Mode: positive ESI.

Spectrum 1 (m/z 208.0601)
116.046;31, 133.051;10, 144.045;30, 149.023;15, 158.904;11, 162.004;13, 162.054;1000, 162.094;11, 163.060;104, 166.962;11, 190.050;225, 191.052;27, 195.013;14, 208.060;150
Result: Ion C10H10NO4+, likely [M+H]+ of C10H9NO4; structure open. Elutes at 97 s.
Structure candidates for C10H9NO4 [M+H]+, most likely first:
2-(6-hydroxy-2-oxo-1,3-dihydroindol-3-yl)acetic acid, O=C(O)CC1C(=O)Nc2cc(O)ccc21, p=0.08
2-(7-hydroxy-2-oxo-1,3-dihydroindol-3-yl)acetic acid, O=C(O)CC1C(=O)Nc2c(O)cccc21, p=0.07
2-(5-hydroxy-2-oxo-1,3-dihydroindol-3-yl)acetic acid, O=C(O)CC1C(=O)Nc2ccc(O)cc21 (in silico), p=0.05
other, p=0.80

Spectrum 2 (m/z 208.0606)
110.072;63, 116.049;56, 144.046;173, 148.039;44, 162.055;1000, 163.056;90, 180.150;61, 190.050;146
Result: Ion C10H10NO4+, likely [M+H]+ of C10H9NO4; structure open. Elutes at 100 s.
Structure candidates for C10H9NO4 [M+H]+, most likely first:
2-(6-hydroxy-2-oxo-1,3-dihydroindol-3-yl)acetic acid, O=C(O)CC1C(=O)Nc2cc(O)ccc21, p=0.08
2-(7-hydroxy-2-oxo-1,3-dihydroindol-3-yl)acetic acid, O=C(O)CC1C(=O)Nc2c(O)cccc21, p=0.07
2-(5-hydroxy-2-oxo-1,3-dihydroindol-3-yl)acetic acid, O=C(O)CC1C(=O)Nc2ccc(O)cc21 (in silico), p=0.05
other, p=0.80

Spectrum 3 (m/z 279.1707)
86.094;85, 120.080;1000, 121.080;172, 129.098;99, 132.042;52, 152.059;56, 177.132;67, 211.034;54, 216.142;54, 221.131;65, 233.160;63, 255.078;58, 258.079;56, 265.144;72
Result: Ion C15H23N2O3+, likely [M+H]+ of C15H22N2O3; structure open. Class: Carboxylic acids and derivatives. Elutes at 145 s.
Structure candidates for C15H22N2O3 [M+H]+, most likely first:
Phenylalanylisoleucine, CCC(C)C(NC(=O)C(N)Cc1ccccc1)C(=O)O, p=0.07
H-Phe-Leu-OH, CC(C)CC(NC(=O)C(N)Cc1ccccc1)C(=O)O, p=0.06
other, p=0.87

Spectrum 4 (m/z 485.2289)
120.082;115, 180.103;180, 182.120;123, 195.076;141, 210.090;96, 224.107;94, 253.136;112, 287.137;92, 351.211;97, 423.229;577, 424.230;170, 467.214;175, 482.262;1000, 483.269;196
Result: No confident match or formula. Elutes at 150 s.

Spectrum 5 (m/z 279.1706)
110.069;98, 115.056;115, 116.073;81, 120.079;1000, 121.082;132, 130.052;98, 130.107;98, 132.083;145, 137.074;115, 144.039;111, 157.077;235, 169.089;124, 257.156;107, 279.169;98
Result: Ion C15H23N2O3+, likely [M+H]+ of C15H22N2O3; structure open. Elutes at 151 s.

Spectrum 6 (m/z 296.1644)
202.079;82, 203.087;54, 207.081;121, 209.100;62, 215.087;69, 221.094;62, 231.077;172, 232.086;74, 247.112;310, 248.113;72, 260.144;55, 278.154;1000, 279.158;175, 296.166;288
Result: Ion C19H22NO2+, likely [M+H]+ of C19H21NO2; structure open. Elutes at 153 s.

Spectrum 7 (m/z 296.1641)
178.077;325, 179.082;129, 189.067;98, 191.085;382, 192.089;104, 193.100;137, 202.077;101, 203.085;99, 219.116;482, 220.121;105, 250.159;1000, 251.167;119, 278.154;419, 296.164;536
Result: Ion C19H22NO2+, likely [M+H]+ of C19H21NO2; structure open. Elutes at 157 s.
Structure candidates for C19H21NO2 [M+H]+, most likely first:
CNCCCC1(C(=O)O)c2ccccc2Cc2ccccc21 (in silico), p=0.08
CNCCCC12OC(c3ccccc31)C(O)c1ccccc12, p=0.06
other, p=0.86

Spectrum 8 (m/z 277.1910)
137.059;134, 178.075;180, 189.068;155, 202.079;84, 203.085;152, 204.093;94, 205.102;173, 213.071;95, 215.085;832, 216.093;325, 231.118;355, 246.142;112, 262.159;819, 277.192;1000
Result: Unassigned. Elutes at 161 s.

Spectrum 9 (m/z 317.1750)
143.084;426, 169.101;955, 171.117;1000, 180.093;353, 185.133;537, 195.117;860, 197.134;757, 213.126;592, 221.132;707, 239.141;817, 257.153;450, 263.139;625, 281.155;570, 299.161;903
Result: The ion is C19H25O4+. Elutes at 162 s.
Structure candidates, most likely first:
CC1C=Cc2cc(CO)ccc2C1CCC(O)CC(O)CC(=O)O as [M+H-H2O]+, p=0.06
Cc1ccc2c(c1C=CC1CC(O)CC(=O)O1)C(O)CC(C)C2 as [M+H]+ (in silico), p=0.03
Cc1ccc2c(c1)C=CC(CO)C2CCC1CC(O)CC(=O)O1 as [M+H]+, p=0.03
other, p=0.88

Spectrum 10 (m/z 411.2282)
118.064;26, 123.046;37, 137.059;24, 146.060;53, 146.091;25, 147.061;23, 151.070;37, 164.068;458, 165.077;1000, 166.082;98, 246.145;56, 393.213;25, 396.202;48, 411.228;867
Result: Unknown. Elutes at 166 s.

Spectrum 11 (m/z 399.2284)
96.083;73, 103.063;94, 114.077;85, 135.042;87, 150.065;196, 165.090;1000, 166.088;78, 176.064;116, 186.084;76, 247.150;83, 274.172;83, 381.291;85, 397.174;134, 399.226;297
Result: No annotation. Elutes at 170 s.

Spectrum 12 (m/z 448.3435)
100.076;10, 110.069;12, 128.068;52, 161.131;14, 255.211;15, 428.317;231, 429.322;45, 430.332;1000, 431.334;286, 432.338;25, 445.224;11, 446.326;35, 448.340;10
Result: The ion is C27H46NO4+. Class: Steroids and steroid derivatives. Elutes at 176 s.

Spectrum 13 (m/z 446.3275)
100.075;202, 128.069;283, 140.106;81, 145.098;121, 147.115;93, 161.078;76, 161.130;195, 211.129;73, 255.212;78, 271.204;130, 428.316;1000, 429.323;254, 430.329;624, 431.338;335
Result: The ion is C27H44NO4+. Elutes at 177 s.

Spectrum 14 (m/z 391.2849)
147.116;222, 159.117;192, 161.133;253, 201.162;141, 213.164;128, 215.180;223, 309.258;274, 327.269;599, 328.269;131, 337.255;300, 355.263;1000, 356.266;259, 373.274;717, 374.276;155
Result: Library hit: 12-Ketolithocholic acid; C24H38O4; [M+H]+; CC(CCC(=O)O)C1CCC2C3CCC4CC(O)CCC4(C)C3CC(=O)C12C. Elutes at 224 s.

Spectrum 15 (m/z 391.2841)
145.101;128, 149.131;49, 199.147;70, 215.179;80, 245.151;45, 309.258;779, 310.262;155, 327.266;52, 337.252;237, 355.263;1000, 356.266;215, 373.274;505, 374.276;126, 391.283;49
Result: 12-Ketolithocholic acid, C24H38O4, [M+H]+, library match (level 2). SMILES CC(CCC(=O)O)C1CCC2C3CCC4CC(O)CCC4(C)C3CC(=O)C12C Isomers are not excluded. Elutes at 235 s.

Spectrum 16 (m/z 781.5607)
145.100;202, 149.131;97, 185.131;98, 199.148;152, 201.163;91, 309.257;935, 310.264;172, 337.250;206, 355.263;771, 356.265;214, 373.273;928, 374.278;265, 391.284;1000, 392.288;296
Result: The ion is C48H77O8+. Class: Steroids and steroid derivatives. Elutes at 235 s.

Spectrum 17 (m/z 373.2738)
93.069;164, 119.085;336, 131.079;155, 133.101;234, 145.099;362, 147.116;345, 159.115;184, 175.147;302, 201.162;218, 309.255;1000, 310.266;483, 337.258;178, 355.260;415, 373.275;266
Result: The ion is C24H37O3+. Elutes at 236 s.
Structure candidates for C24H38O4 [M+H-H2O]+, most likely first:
12-Ketolithocholic acid, CC(CCC(=O)O)C1CCC2C3CCC4CC(O)CCC4(C)C3CC(=O)C12C, p=0.30
7beta-Hydroxy-12-oxo-5beta-cholan-24-oic Acid, CC(CCC(=O)O)C1CCC2C3C(O)CC4CCCCC4(C)C3CC(=O)C12C, p=0.04
other, p=0.66

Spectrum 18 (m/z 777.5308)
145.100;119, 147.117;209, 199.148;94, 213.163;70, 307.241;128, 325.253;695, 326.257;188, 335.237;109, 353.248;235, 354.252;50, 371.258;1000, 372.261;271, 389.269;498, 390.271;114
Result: The ion is C48H73O8+. Elutes at 240 s.

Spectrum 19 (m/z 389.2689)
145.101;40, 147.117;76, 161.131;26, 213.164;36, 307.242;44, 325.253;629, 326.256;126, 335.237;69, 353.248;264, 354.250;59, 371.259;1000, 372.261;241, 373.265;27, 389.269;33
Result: The ion is C24H37O4+. Elutes at 240 s.

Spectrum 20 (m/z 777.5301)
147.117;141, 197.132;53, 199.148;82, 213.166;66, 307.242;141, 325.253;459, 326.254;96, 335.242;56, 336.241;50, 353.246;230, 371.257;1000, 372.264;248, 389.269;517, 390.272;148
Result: The ion is C48H73O8+. Elutes at 241 s.

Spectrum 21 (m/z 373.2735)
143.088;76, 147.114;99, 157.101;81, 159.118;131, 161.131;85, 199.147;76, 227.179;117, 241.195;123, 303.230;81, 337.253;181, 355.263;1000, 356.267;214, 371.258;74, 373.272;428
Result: The ion is C24H37O3+. Elutes at 242 s.

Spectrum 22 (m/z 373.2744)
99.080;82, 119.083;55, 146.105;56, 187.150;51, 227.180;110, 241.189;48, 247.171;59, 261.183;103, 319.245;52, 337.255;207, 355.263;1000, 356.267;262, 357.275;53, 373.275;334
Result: The ion is C24H37O3+. Elutes at 244 s.

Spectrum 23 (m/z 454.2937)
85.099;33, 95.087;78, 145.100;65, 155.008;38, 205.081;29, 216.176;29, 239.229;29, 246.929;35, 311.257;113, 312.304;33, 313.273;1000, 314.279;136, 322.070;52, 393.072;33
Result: Level 3: LPE 16:0 | C21H44NO7P | [M+H]+. Elutes at 277 s.

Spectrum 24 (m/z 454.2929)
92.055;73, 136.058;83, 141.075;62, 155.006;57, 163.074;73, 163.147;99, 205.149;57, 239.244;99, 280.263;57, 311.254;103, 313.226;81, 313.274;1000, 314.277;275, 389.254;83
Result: LPE 16:0, C21H44NO7P, [M+H]+; lysophosphatidylethanolamine by its class-specific fragments. Elutes at 278 s.

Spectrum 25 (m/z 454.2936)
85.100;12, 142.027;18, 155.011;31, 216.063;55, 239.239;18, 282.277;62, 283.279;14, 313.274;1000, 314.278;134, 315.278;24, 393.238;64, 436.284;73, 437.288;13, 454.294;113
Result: lysophosphatidylethanolamine; LPE 16:0; C21H44NO7P; [M+H]+. Elutes at 285 s.

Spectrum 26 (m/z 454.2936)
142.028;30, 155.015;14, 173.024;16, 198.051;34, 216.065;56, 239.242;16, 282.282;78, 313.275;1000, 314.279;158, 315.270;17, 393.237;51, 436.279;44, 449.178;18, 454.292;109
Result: Lipid: LPE 16:0 (C21H44NO7P, [M+H]+). Elutes at 286 s.

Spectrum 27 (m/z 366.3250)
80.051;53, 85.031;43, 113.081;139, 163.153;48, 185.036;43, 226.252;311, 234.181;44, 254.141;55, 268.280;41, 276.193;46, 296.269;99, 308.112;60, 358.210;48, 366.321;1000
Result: Unknown. Elutes at 292 s.

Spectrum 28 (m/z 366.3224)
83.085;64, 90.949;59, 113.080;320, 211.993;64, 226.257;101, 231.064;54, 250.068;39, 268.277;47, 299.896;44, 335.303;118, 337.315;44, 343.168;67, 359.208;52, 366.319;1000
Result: No confident match or formula. Elutes at 293 s.

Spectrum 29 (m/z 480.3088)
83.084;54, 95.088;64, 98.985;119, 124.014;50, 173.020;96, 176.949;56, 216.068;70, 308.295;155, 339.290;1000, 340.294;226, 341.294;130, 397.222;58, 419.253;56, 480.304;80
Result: LPE 18:1, C23H46NO7P, [M+H]+; lysophosphatidylethanolamine by its class-specific fragments. The chain is known only by its carbons and double bonds. Elutes at 294 s.

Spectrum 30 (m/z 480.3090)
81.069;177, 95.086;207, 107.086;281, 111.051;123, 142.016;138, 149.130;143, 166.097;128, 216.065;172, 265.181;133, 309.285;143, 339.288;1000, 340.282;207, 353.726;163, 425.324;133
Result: LPE 18:1, C23H46NO7P, [M+H]+; lysophosphatidylethanolamine by its class-specific fragments. Double-bond position and branching are not determined. Elutes at 295 s.

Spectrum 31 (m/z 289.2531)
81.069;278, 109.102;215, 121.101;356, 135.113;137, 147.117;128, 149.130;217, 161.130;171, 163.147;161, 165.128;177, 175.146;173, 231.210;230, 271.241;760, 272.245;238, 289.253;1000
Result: The ion is C20H33O+. Elutes at 296 s.

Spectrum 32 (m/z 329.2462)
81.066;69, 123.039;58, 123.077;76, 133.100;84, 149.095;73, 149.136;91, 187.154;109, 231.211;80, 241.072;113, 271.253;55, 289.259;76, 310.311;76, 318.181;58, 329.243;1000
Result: Unassigned. Elutes at 297 s.

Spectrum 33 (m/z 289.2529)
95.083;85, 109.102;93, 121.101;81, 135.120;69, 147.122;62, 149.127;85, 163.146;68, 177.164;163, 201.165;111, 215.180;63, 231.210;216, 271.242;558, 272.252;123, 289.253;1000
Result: The ion is C20H33O+. Elutes at 298 s.
Structure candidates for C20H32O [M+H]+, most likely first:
C=C1CCC2C3CCC4CC(O)CCC4(C)C3CCC12C, p=0.14
C=C1CCC2CC3C(CCC4CC(O)CCC43C)CC12C, p=0.03
other, p=0.83

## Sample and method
Source: Homo sapiens
Mass spectrometer: maXis
Study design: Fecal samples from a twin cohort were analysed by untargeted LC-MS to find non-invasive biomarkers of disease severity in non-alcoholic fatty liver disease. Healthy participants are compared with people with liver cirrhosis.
Extract: methanol-water (1:1)
Clinical group: liver cirrhosis
Material: feces
Method: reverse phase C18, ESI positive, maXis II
Data set: twin study
MassIVE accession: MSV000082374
